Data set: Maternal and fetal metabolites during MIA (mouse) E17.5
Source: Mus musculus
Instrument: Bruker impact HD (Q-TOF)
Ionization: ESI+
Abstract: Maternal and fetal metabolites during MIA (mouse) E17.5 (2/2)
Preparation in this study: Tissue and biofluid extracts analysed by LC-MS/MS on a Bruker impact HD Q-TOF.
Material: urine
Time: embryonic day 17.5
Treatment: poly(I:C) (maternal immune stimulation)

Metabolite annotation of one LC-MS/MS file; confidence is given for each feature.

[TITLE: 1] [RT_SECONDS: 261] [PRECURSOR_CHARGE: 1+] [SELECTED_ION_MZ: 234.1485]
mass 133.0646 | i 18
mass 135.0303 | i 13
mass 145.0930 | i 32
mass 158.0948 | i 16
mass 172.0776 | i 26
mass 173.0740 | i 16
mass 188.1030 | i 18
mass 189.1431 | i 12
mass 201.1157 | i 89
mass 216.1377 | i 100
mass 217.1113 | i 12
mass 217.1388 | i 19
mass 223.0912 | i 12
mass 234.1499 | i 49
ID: Ion formula C14H20NO2+; adduct and structure open.
Fragment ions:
234.1499 = C14H20NO2+ precursor
216.1377 = C14H18NO+
133.0646 = C9H9O+

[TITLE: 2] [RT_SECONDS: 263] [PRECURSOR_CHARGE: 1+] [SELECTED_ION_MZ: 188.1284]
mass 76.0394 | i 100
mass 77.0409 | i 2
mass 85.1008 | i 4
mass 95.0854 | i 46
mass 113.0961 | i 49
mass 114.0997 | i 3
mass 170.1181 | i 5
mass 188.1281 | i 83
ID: Ion formula C9H18NO3+; adduct and structure open. Class: Carboxylic acids and derivatives.
Fragment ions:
188.1281 = C9H18NO3+ precursor
170.1181 = C9H16NO2+
113.0961 = C7H13O+
95.0854 = C7H11+
85.1008 = C6H13+
76.0394 = C2H6NO2+

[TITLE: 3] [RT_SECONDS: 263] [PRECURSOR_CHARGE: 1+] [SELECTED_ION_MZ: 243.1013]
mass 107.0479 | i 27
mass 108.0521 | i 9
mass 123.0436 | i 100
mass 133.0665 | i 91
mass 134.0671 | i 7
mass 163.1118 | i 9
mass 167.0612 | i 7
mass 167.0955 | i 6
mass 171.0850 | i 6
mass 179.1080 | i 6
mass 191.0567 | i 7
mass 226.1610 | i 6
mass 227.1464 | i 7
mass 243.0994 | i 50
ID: Ion formula C15H15O3+; adduct and structure open. Possibly formed in the source.
Fragment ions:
243.0994 = C15H15O3+ precursor
123.0436 = C7H7O2+
107.0479 = C7H7O+

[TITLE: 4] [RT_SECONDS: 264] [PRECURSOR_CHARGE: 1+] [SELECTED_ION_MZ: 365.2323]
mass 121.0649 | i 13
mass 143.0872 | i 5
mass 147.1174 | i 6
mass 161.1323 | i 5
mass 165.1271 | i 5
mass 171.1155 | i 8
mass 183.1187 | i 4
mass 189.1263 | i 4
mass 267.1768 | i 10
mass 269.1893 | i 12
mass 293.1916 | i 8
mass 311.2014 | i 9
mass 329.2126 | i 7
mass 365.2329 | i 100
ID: Ion C21H33O5+, likely [M+H]+ of C21H32O5; structure open. Class: Steroids and steroid derivatives.
Candidates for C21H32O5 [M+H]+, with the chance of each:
49% 20alpha-Dihydrocortisol, CC12CCC(=O)C=C1CCC1C2C(O)CC2(C)C1CCC2(O)C(O)CO
9% CC12C(=CC(=O)CC1O)CCC1C2CCC2(C)C1CCC2(O)C(O)CO
42% not listed
Fragment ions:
365.2329 = C21H33O5+ precursor
329.2126 = C21H29O3+
311.2014 = C21H27O2+
293.1916 = C21H25O+
269.1893 = C19H25O+
189.1263 = C13H17O+
171.1155 = C13H15+
165.1271 = C11H17O+
161.1323 = C12H17+
147.1174 = C11H15+
121.0649 = C8H9O+

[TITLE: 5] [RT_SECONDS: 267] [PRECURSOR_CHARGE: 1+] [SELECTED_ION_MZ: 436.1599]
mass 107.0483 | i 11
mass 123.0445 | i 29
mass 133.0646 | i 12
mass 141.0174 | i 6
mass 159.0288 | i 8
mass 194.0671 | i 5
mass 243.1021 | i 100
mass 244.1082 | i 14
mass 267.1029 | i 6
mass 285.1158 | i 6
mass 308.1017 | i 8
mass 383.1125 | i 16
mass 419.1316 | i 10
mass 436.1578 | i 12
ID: Ion C21H26NO9+, likely [M+NH4]+ of C21H22O9; structure open. Class: Isoflavonoids.
Candidates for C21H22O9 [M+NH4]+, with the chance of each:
26% Equol 7-O-glucuronide, O=C(O)C1OC(Oc2ccc3c(c2)OCC(c2ccc(O)cc2)C3)C(O)C(O)C1O
9% Equol 4'-O-glucuronide, O=C(O)C1OC(Oc2ccc(C3COc4cc(O)ccc4C3)cc2)C(O)C(O)C1O
65% not listed
Fragment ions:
436.1578 = C21H26NO9+ precursor
419.1316 = C21H23O9+
383.1125 = C21H19O7+
267.1029 = C17H15O3+
243.1021 = C15H15O3+
194.0671 = C6H12NO6+
159.0288 = C6H7O5+
141.0174 = C6H5O4+
133.0646 = C9H9O+
123.0445 = C7H7O2+
107.0483 = C7H7O+

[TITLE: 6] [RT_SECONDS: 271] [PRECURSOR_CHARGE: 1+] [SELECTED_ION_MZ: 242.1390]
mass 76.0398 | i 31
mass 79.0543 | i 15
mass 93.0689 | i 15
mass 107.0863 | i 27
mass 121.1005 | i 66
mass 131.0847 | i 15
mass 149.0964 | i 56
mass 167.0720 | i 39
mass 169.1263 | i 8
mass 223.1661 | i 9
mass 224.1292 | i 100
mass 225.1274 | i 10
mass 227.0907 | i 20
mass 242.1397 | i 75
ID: Ion C12H20NO4+, likely [M+H]+ of C12H19NO4; structure open. Class: Carboxylic acids and derivatives.
Fragment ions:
242.1397 = C12H20NO4+ precursor
224.1292 = C12H18NO3+
149.0964 = C10H13O+
131.0847 = C10H11+
121.1005 = C9H13+
107.0863 = C8H11+
93.0689 = C7H9+
79.0543 = C6H7+
76.0398 = C2H6NO2+

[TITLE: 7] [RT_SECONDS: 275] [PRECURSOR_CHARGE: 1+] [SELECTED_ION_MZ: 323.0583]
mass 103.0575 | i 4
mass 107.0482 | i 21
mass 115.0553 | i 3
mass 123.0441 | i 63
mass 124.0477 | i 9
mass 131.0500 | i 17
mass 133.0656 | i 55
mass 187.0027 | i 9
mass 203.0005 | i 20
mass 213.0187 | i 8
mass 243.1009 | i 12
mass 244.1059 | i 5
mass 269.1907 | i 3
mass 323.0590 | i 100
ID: Ion C15H15O6S+, likely [M+H]+ of C15H14O6S; structure open.
Candidates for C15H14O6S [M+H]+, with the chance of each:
31% O=S(=O)(O)Oc1ccc(C2COc3cc(O)ccc3C2)cc1
69% not listed
Fragment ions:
323.0590 = C15H15O6S+ precursor
243.1009 = C15H15O3+
203.0005 = C7H7O5S+
133.0656 = C9H9O+
131.0500 = C9H7O+
123.0441 = C7H7O2+
115.0553 = C9H7+
107.0482 = C7H7O+

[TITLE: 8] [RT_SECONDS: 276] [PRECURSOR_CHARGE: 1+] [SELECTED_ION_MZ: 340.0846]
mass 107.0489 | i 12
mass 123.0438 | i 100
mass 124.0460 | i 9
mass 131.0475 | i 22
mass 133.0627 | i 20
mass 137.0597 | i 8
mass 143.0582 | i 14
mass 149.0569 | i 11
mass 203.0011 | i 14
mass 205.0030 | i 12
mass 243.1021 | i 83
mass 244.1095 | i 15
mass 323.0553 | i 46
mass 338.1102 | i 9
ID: Ion C15H18NO6S+, likely [M+NH4]+ of C15H14O6S; structure open.
Candidates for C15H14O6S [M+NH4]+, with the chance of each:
24% O=S(=O)(O)Oc1ccc(C2COc3cc(O)ccc3C2)cc1
3% O=S(=O)(O)Oc1cccc(C2COc3cc(O)ccc3C2)c1 (in silico)
3% O=S(=O)(O)Oc1ccc2c(c1)OCC(c1ccc(O)cc1)C2 (in silico)
70% not listed
Fragment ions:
243.1021 = C15H15O3+
203.0011 = C7H7O5S+
137.0597 = C8H9O2+
123.0438 = C7H7O2+
107.0489 = C7H7O+

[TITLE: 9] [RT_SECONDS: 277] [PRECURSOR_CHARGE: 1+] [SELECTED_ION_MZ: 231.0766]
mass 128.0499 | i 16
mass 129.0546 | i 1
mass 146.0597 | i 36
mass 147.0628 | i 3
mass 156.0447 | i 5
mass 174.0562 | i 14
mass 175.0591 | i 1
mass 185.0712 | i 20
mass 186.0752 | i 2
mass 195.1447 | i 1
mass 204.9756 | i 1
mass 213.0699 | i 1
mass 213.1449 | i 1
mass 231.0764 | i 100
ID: Ion C12H11N2O3+, likely [M+H]+ of C12H10N2O3; structure open. Class: Carboxylic acids and derivatives.
Candidates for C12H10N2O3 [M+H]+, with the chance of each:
48% 2-(quinoline-2-carbonylamino)acetic acid, O=C(O)CNC(=O)c1ccc2ccccc2n1
4% 2-(isoquinoline-1-carbonylamino)acetic acid, O=C(O)CNC(=O)c1nccc2ccccc12 (in silico)
48% not listed
Fragment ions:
231.0764 = C12H11N2O3+ precursor
185.0712 = C11H9N2O+
174.0562 = C10H8NO2+
156.0447 = C10H6NO+
146.0597 = C9H8NO+
128.0499 = C9H6N+

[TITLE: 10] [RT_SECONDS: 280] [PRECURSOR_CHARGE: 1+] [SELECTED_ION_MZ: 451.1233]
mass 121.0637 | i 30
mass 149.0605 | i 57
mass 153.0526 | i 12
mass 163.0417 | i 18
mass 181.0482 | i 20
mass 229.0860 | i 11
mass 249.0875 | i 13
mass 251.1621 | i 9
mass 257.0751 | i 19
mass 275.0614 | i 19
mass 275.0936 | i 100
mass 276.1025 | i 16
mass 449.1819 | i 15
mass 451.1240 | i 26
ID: Ion formula C21H23O11+; adduct and structure open.
Fragment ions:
451.1240 = C21H23O11+ precursor
275.0936 = C15H15O5+
275.0614 = C7H15O11+
229.0860 = C14H13O3+
181.0482 = C9H9O4+
149.0605 = C9H9O2+
121.0637 = C8H9O+

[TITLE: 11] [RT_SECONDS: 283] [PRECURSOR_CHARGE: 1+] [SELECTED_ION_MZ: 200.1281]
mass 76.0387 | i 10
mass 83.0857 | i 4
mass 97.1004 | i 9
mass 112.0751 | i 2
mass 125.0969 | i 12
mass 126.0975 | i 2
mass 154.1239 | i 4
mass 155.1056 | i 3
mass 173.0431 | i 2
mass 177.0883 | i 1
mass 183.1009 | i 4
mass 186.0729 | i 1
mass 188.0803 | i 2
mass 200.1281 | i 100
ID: Ion formula C10H18NO3+; adduct and structure open. Class: Carboxylic acids and derivatives.
Fragment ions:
200.1281 = C10H18NO3+ precursor
183.1009 = C10H15O3+
155.1056 = C9H15O2+
154.1239 = C9H16NO+
125.0969 = C8H13O+
112.0751 = C6H10NO+
97.1004 = C7H13+
83.0857 = C6H11+
76.0387 = C2H6NO2+

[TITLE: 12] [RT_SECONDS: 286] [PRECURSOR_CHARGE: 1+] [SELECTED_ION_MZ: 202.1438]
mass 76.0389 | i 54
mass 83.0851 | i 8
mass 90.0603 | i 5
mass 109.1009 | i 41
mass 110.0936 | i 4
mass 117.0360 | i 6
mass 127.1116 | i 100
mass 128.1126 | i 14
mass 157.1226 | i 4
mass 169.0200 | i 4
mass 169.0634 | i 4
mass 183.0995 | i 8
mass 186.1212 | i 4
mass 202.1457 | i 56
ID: Ion C10H20NO3+, likely [M+H]+ of C10H19NO3; structure open. Class: Carboxylic acids and derivatives.
Candidates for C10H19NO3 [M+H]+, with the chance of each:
47% Capryloylglycine, CCCCCCCC(=O)NCC(=O)O
53% not listed
Fragment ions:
202.1457 = C10H20NO3+ precursor
157.1226 = C9H17O2+
127.1116 = C8H15O+
109.1009 = C8H13+
83.0851 = C6H11+
76.0389 = C2H6NO2+
